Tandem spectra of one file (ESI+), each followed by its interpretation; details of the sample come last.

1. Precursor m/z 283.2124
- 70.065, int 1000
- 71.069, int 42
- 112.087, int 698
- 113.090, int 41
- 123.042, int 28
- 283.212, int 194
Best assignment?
Ion C14H27N4O2+; neutral C14H26N4O2, RDBE 4; structure open. Retention time: 2.1 min.
Annotated peaks: 283.212 C14H27N4O2+ (precursor); 112.087 C5H10N3+ (C9H17NO2 lost); 70.065 C4H8N+

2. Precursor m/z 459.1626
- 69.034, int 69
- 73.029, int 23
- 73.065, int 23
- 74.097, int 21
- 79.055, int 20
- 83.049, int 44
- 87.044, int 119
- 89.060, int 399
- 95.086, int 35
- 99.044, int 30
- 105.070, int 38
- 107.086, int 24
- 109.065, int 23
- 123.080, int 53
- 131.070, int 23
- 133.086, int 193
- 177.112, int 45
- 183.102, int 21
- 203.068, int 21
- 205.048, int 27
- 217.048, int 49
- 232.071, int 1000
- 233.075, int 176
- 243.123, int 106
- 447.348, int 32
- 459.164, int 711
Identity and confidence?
C22H28NaO9+; most likely C22H28O9 as [M+Na]+. No structure assigned. Estimated probability 0.93. Retention time: 2.3 min.
Annotated peaks: 459.164 C22H28NaO9+ (precursor); 243.123 C12H19O5+; 232.071 C11H13NaO4+•; 217.048 C10H10NaO4+; 177.112 C8H17O4+; 133.086 C6H13O3+; 123.080 C8H11O+; 89.060 C4H9O2+; 87.044 C4H7O2+; 83.049 C5H7O+; 69.034 C4H5O+
Structure candidates for C22H28O9 [M+Na]+, most likely first: COc1cc(C(O)C(CO)Oc2c(OC)cc(C=CCO)cc2OC)cc(OC)c1O: 0.52; none of these: 0.48

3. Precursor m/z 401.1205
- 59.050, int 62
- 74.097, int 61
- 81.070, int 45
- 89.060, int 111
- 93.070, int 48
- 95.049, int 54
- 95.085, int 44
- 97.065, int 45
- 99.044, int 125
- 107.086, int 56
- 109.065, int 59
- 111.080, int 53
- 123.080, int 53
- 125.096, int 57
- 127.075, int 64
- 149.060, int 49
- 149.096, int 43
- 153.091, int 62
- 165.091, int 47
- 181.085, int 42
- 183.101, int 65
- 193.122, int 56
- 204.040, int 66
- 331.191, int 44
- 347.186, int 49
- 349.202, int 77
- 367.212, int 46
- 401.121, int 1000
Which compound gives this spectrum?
C19H22NaO8+; most likely C19H22O8 as [M+Na]+. No structure assigned. Estimated probability 0.92. Retention time: 2.4 min.
Annotated peaks: 401.121 C19H22NaO8+ (precursor); 204.040 C9H9NaO4+•; 193.122 C12H17O2+; 183.101 C10H15O3+; 181.085 C10H13O3+; 165.091 C10H13O2+; 153.091 C9H13O2+; 149.096 C10H13O+; 149.060 C9H9O2+; 127.075 C7H11O2+; 125.096 C8H13O+; 123.080 C8H11O+; 111.080 C7H11O+; 109.065 C7H9O+; 107.086 C8H11+; 99.044 C5H7O2+; 97.065 C6H9O+; 95.085 C7H11+; 95.049 C6H7O+; 93.070 C7H9+; 89.060 C4H9O2+; 81.070 C6H9+; 59.050 C3H7O+

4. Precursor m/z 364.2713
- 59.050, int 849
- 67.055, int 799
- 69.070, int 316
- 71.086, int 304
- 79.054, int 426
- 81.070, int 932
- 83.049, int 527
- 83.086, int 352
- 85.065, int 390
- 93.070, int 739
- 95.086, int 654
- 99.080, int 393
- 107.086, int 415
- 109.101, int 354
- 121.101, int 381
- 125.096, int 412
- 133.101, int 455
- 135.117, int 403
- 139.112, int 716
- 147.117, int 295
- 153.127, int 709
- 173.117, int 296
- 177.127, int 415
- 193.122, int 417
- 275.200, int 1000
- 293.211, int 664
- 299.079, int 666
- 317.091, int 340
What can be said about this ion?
C18H38NO6+; most likely C18H34O6 as [M+NH4]+. No structure assigned. Likely class: Fatty Acyls. Estimated probability 0.97. Retention time: 2.6 min.
Annotated peaks: 293.211 C18H29O3+ (H9NO3 lost); 275.200 C18H27O2+ (H11NO4 lost); 193.122 C12H17O2+ (C6H21NO4 lost); 177.127 C12H17O+ (C6H21NO5 lost); 173.117 C9H17O3+ (C9H21NO3 lost); 153.127 C10H17O+; 147.117 C11H15+; 139.112 C9H15O+; 135.117 C10H15+; 133.101 C10H13+; 125.096 C8H13O+; 121.101 C9H13+; 109.101 C8H13+; 107.086 C8H11+; 99.080 C6H11O+; 95.086 C7H11+; 93.070 C7H9+; 85.065 C5H9O+; 83.086 C6H11+; 83.049 C5H7O+; 81.070 C6H9+; 79.054 C6H7+; 71.086 C5H11+; 69.070 C5H9+; 67.055 C5H7+; 59.050 C3H7O+

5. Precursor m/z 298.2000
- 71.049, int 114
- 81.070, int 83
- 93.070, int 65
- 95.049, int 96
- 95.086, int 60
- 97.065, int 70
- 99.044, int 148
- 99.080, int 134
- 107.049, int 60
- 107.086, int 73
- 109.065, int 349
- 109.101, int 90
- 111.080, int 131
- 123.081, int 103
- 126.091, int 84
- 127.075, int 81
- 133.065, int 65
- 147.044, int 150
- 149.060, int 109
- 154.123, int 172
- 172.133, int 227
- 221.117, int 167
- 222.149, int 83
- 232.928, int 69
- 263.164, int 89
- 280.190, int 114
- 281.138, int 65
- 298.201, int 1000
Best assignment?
Ion formula C16H28NO4+; adduct and structure open. Estimated probability 0.99. Retention time: 2.7 min.
Annotated peaks: 298.201 C16H28NO4+ (precursor); 280.190 C16H26NO3+ (H2O lost); 263.164 C16H23O3+ (H2O + NH3 lost); 222.149 C13H20NO2+ (C3H8O2 lost); 221.117 C13H17O3+ (C3H11NO lost); 172.133 C9H18NO2+ (C7H10O2 lost); 154.123 C9H16NO+ (C7H12O3 lost); 149.060 C9H9O2+ (C7H19NO2 lost); 147.044 C9H7O2+ (C7H21NO2 lost); 133.065 C9H9O+ (C7H19NO3 lost); 127.075 C7H11O2+ (C9H17NO2 lost); 126.091 C7H12NO+ (C9H16O3 lost); 123.081 C8H11O+ (C8H17NO3 lost); 111.080 C7H11O+ (C9H17NO3 lost); 109.101 C8H13+ (C8H15NO4 lost); 109.065 C7H9O+ (C9H19NO3 lost); 107.086 C8H11+ (C8H17NO4 lost); 107.049 C7H7O+ (C9H21NO3 lost); 99.080 C6H11O+ (C10H17NO3 lost); 99.044 C5H7O2+ (C11H21NO2 lost); 97.065 C6H9O+; 95.086 C7H11+; 95.049 C6H7O+; 93.070 C7H9+; 81.070 C6H9+; 71.049 C4H7O+

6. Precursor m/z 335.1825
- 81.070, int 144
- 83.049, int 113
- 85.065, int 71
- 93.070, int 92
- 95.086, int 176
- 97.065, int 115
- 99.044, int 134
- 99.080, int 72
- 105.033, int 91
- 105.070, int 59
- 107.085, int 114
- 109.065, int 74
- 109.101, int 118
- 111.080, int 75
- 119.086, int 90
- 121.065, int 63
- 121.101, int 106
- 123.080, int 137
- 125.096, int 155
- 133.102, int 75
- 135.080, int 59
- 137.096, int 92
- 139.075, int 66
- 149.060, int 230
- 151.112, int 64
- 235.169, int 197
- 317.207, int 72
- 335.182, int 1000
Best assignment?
Ion formula C17H28NaO5+; adduct and structure open. This ion alone may not settle the call. Estimated probability 0.97. Retention time: 2.9 min.
Annotated peaks: 335.182 C17H28NaO5+ (precursor); 235.169 C15H23O2+ (C2H5NaO3 lost); 151.112 C10H15O+ (C7H13NaO4 lost); 149.060 C9H9O2+ (C8H19NaO3 lost); 139.075 C8H11O2+ (C9H17NaO3 lost); 137.096 C9H13O+ (C8H15NaO4 lost); 135.080 C9H11O+; 133.102 C10H13+; 125.096 C8H13O+; 123.080 C8H11O+; 121.101 C9H13+; 121.065 C8H9O+; 119.086 C9H11+; 111.080 C7H11O+; 109.101 C8H13+; 109.065 C7H9O+; 107.085 C8H11+; 105.070 C8H9+; 105.033 C7H5O+; 99.080 C6H11O+; 99.044 C5H7O2+; 97.065 C6H9O+; 95.086 C7H11+; 93.070 C7H9+; 85.065 C5H9O+; 83.049 C5H7O+; 81.070 C6H9+

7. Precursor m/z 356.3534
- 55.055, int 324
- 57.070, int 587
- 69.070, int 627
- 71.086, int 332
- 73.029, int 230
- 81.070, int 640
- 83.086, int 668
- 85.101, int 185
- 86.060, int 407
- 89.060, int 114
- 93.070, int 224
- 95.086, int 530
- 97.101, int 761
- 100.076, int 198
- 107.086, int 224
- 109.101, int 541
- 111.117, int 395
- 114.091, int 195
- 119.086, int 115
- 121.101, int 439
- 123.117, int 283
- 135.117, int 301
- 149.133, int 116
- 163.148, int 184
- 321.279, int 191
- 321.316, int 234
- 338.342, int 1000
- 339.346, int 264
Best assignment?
Level 3: related to FA 22:1, with +H3N (+17.0265 Da). (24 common, 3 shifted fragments) That gives C22H46NO2+. Reads as ammonia added, most simply the ammonium adduct of the same compound. The scaffold is a hypothesis. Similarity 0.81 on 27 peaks. Retention time: 5.0 min.
Annotated peaks: 338.342 C22H44NO+ (H2O lost); 321.316 C22H41O+ (H2O + NH3 lost); 163.148 C12H19+ (C10H27NO2 lost); 149.133 C11H17+; 135.117 C10H15+; 123.117 C9H15+; 121.101 C9H13+; 114.091 C6H12NO+; 111.117 C8H15+; 109.101 C8H13+; 107.086 C8H11+; 100.076 C5H10NO+; 97.101 C7H13+; 95.086 C7H11+; 93.070 C7H9+; 85.101 C6H13+; 83.086 C6H11+; 81.070 C6H9+; 71.086 C5H11+; 69.070 C5H9+; 57.070 C4H9+; 55.055 C4H7+

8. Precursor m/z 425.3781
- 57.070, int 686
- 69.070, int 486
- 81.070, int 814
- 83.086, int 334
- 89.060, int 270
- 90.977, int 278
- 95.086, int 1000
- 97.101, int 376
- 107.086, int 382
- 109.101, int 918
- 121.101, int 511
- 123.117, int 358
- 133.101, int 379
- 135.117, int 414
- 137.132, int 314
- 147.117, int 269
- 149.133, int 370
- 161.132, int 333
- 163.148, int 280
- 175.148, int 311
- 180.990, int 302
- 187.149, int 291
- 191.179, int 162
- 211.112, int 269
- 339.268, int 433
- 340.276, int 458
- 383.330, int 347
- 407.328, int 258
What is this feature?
Ion formula C30H49O+; adduct and structure open. Likely class: Steroids and steroid derivatives. Estimated probability 1.00. Retention time: 5.5 min.
Annotated peaks: 383.330 C27H43O+ (C3H6 lost); 340.276 C24H36O+•; 339.268 C24H35O+ (C6H14 lost); 191.179 C14H23+; 187.149 C14H19+; 175.148 C13H19+; 163.148 C12H19+; 161.132 C12H17+; 149.133 C11H17+; 147.117 C11H15+; 137.132 C10H17+; 135.117 C10H15+; 133.101 C10H13+; 123.117 C9H15+; 121.101 C9H13+; 109.101 C8H13+; 107.086 C8H11+; 97.101 C7H13+; 95.086 C7H11+; 83.086 C6H11+; 81.070 C6H9+; 69.070 C5H9+; 57.070 C4H9+

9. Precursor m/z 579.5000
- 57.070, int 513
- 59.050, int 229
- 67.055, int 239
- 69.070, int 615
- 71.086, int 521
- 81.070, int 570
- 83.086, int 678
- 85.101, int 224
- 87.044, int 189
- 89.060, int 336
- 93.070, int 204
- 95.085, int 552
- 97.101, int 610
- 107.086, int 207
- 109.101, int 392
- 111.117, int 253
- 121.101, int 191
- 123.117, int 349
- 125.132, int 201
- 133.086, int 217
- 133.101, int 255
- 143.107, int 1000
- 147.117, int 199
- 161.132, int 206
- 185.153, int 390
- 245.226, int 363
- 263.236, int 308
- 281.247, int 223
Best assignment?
Precursor ion composition C36H67O5+; no structure assigned. Retention time: 5.7 min.
Annotated peaks: 281.247 C18H33O2+; 263.236 C18H31O+; 245.226 C18H29+; 185.153 C11H21O2+; 161.132 C12H17+; 147.117 C11H15+; 143.107 C8H15O2+; 133.101 C10H13+; 125.132 C9H17+; 123.117 C9H15+; 121.101 C9H13+; 111.117 C8H15+; 109.101 C8H13+; 107.086 C8H11+; 97.101 C7H13+; 95.085 C7H11+; 93.070 C7H9+; 87.044 C4H7O2+; 85.101 C6H13+; 83.086 C6H11+; 81.070 C6H9+; 71.086 C5H11+; 69.070 C5H9+; 67.055 C5H7+; 59.050 C3H7O+; 57.070 C4H9+

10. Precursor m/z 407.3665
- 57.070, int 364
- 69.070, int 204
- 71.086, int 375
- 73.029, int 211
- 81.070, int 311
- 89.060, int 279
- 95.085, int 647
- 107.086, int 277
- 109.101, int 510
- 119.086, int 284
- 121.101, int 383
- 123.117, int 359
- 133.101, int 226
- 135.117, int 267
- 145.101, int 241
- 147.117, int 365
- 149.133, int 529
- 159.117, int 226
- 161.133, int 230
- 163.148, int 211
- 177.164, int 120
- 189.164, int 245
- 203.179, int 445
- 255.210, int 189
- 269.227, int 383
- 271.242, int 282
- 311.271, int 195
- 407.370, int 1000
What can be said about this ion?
Ion formula C30H47+; adduct and structure open. Estimated probability 0.97. Retention time: 5.7 min.
Annotated peaks: 407.370 C30H47+ (precursor); 271.242 C20H31+ (C10H16 lost); 269.227 C20H29+ (C10H18 lost); 255.210 C19H27+ (C11H20 lost); 203.179 C15H23+; 189.164 C14H21+; 177.164 C13H21+; 163.148 C12H19+; 161.133 C12H17+; 159.117 C12H15+; 149.133 C11H17+; 147.117 C11H15+; 145.101 C11H13+; 135.117 C10H15+; 133.101 C10H13+; 123.117 C9H15+; 121.101 C9H13+; 119.086 C9H11+; 109.101 C8H13+; 107.086 C8H11+; 95.085 C7H11+; 81.070 C6H9+; 71.086 C5H11+; 69.070 C5H9+; 57.070 C4H9+

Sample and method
Species: Homo sapiens
Mass spectrometer: Q Exactive
Study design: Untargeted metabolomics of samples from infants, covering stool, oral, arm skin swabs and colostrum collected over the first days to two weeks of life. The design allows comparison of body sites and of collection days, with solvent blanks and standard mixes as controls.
Material: oral cavity swab
Method: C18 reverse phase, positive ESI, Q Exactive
Time: day 5
Extract: ethanol-water (9:1)
Keywords: SEED, untargeted metabolomics, fecal
Repository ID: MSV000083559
